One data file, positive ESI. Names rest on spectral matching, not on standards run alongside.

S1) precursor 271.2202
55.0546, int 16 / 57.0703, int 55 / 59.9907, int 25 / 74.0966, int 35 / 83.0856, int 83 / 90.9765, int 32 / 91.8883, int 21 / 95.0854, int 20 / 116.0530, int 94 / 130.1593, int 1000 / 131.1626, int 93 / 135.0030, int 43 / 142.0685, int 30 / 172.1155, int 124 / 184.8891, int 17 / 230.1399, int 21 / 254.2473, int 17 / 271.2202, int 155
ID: C15H31N2S+; most likely C15H30N2S as [M+H]+. No structure assigned. It comes off at 6.9 min.
Chance of each structure for C15H30N2S [M+H]+: 1,1-dibutyl-3-cyclohexylthiourea, CCCCN(CCCC)C(=S)NC1CCCCC1, p=0.36; 3-cyclohexyl-1,1-bis(2-methylpropyl)thiourea, CC(C)CN(CC(C)C)C(=S)NC1CCCCC1, p=0.15; other, p=0.49
Peak formulas, by exact mass: 57.0703: C4H9+; 83.0856: C6H11+; 116.0530: C5H10NS+; 130.1593: C8H20N+; 172.1155: C9H18NS+ loss of C6H13N; 271.2202: precursor

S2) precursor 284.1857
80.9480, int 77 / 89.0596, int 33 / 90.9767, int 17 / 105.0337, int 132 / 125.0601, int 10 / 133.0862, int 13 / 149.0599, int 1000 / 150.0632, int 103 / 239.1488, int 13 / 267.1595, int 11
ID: Composition C15H26NO4+; not identified further. It comes off at 6.1 min.
Peak formulas, by exact mass: 105.0337: C7H5O+; 149.0599: C9H9O2+

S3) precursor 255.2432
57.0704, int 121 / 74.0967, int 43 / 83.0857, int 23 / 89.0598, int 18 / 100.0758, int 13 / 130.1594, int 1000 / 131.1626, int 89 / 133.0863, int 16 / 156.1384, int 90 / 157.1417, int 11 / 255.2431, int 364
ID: C15H31N2O+; most likely C15H30N2O as [M+H]+. No structure assigned. It comes off at 6.4 min.
Chance of each structure for C15H30N2O [M+H]+: 1,1-dibutyl-3-cyclohexylurea, CCCCN(CCCC)C(=O)NC1CCCCC1, p=0.32; 3-cyclohexyl-1,1-bis(2-methylpropyl)urea, CC(C)CN(CC(C)C)C(=O)NC1CCCCC1, p=0.17; other, p=0.51
Peak formulas, by exact mass: 57.0704: C4H9+; 74.0967: C4H12N+; 130.1594: C8H20N+; 156.1384: C9H18NO+ loss of C6H13N; 255.2431: precursor

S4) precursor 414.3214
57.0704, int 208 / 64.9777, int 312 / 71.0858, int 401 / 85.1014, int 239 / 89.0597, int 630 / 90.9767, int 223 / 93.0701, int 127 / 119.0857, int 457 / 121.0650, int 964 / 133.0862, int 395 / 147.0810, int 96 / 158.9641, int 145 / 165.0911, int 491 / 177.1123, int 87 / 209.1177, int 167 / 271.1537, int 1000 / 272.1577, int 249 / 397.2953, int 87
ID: Composition C23H44NO5+; not identified further. It comes off at 6.9 min.
Peak formulas, by exact mass: 57.0704: C4H9+; 71.0858: C5H11+; 85.1014: C6H13+; 93.0701: C7H9+; 119.0857: C9H11+; 121.0650: C8H9O+; 147.0810: C10H11O+; 165.0911: C10H13O2+; 209.1177: C12H17O3+; 271.1537: C14H23O5+; 397.2953: C23H41O5+ loss of NH3

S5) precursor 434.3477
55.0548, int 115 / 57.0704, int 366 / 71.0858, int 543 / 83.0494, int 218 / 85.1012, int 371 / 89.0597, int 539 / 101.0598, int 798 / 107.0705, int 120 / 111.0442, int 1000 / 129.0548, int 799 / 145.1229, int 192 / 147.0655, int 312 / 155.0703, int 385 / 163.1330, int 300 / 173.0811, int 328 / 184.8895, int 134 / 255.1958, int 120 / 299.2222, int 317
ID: C23H48NO6+; most likely C23H44O6 as [M+NH4]+. No structure assigned. Likely class: Fatty Acyls. It comes off at 7.6 min.
Chance of each structure for C23H44O6 [M+NH4]+: CCCCCCCCCOC(=O)CCCCC(=O)OCCOCCOCCCC (in silico), p=0.17; other, p=0.83
Peak formulas, by exact mass: 55.0548: C4H7+; 57.0704: C4H9+; 71.0858: C5H11+; 83.0494: C5H7O+; 85.1012: C6H13+; 101.0598: C5H9O2+; 107.0705: C4H11O3+; 111.0442: C6H7O2+; 129.0548: C6H9O3+; 145.1229: C8H17O2+; 147.0655: C6H11O4+; 155.0703: C8H11O3+; 163.1330: C8H19O3+; 173.0811: C8H13O4+

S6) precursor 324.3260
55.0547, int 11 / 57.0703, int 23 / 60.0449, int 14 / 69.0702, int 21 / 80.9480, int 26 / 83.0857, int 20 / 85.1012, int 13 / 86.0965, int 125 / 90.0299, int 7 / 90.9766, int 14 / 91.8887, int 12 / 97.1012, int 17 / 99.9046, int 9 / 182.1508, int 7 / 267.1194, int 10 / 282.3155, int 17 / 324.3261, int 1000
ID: Composition C21H42NO+; not identified further. It comes off at 8.6 min.
Chance of each structure for C21H41NO [M+H]+: 1-piperidin-1-ylhexadecan-1-one, CCCCCCCCCCCCCCCC(=O)N1CCCCC1, p=0.25; other, p=0.75
Peak formulas, by exact mass: 55.0547: C4H7+; 57.0703: C4H9+; 60.0449: C2H6NO+; 69.0702: C5H9+; 83.0857: C6H11+; 85.1012: C6H13+; 86.0965: C5H12N+; 97.1012: C7H13+; 282.3155: C19H40N+ loss of C2H2O; 324.3261: precursor

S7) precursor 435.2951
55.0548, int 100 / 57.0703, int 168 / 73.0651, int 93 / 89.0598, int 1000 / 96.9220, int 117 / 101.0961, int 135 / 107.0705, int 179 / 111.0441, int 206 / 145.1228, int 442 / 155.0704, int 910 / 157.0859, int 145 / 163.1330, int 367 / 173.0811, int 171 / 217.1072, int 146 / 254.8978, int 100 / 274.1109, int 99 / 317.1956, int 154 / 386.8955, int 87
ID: Neutral formula C22H42O8 ([M+H]+); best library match Bis[2-(2-butoxyethoxy)ethyl] hexandioate, SMILES CCCCOCCOCCOC(=O)CCCCC(=O)OCCOCCOCCCC. It comes off at 6.5 min.
Peak formulas, by exact mass: 55.0548: C4H7+; 57.0703: C4H9+; 73.0651: C4H9O+; 89.0598: C4H9O2+; 101.0961: C6H13O+; 107.0705: C4H11O3+; 111.0441: C6H7O2+; 145.1228: C8H17O2+; 155.0704: C8H11O3+; 157.0859: C8H13O3+; 163.1330: C8H19O3+; 173.0811: C8H13O4+; 217.1072: C10H17O5+; 317.1956: C16H29O6+

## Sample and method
Mass spectrometer: Q Exactive
Study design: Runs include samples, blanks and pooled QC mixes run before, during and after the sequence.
Dataset: Laboratory UC Berkeley Metabolomics
Tags: metabolomics, LC/MS
MassIVE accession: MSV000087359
